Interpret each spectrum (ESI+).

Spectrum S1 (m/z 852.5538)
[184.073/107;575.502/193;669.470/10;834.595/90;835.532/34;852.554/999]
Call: Ion formula C43H83NO13P+; adduct and structure open. Likely class: Glycerophospholipids. RT 320 s.
Peak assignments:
  m/z 852.554 precursor
  m/z 835.532 C43H80O13P+
  m/z 575.502 C37H67O4+
  m/z 184.073 C5H15NO4P+

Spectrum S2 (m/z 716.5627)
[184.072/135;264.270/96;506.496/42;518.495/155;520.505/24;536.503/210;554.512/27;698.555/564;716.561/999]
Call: [M+H]+ of C40H77NO9. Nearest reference: HexCer 34:1;O3; the fit is partial. Class: hexosylceramide. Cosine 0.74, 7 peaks. RT 364 s.
Peak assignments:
  m/z 716.561 precursor
  m/z 698.555 C40H76NO8+
  m/z 536.503 C34H66NO3+
  m/z 518.495 C34H64NO2+
  m/z 506.496 C33H64NO2+
  m/z 264.270 C18H34N+

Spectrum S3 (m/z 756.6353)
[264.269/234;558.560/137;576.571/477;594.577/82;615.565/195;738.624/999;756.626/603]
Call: Tentative: HexCer 18:1;O2/20:0 (C44H85NO8, [M+H]+). Double-bond positions are not determined. Compound class: hexosylceramide. RT 447 s.
Peak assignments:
  m/z 756.626 precursor
  m/z 738.624 C44H84NO7+
  m/z 576.571 C38H74NO2+
  m/z 558.560 C38H72NO+
  m/z 264.269 C18H34N+

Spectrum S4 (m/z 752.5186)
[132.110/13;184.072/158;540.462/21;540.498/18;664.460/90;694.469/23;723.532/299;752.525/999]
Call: Lipid: PC 34:5 (C42H74NO8P, [M+H]+). RT 318 s.
Peak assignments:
  m/z 752.525 precursor
  m/z 664.460 C42H65O4P+•
  m/z 540.498 C33H66NO4+
  m/z 540.462 C32H62NO5+
  m/z 184.072 C5H15NO4P+

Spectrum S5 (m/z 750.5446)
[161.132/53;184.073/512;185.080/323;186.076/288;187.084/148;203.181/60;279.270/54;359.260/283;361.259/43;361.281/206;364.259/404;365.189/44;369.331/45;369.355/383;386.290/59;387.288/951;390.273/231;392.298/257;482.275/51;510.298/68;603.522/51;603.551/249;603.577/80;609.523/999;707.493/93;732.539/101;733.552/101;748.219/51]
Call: Ion formula C43H77NO7P+; adduct and structure open. Likely class: Glycerophospholipids. RT 422 s.
Peak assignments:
  m/z 609.523 C41H69O3+
  m/z 510.298 C27H45NO6P+
  m/z 387.288 C25H39O3+
  m/z 364.259 C18H39NO4P+
  m/z 359.260 C23H35O3+
  m/z 186.076 C8H12NO4+
  m/z 185.080 C9H13O4+
  m/z 184.073 C5H15NO4P+
  m/z 161.132 C12H17+

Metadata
Organism or sample type: Mus musculus
Material: plasma
Strain: C57BL/6
Time: 24 weeks of age
Treatment: high-fat diet
Project: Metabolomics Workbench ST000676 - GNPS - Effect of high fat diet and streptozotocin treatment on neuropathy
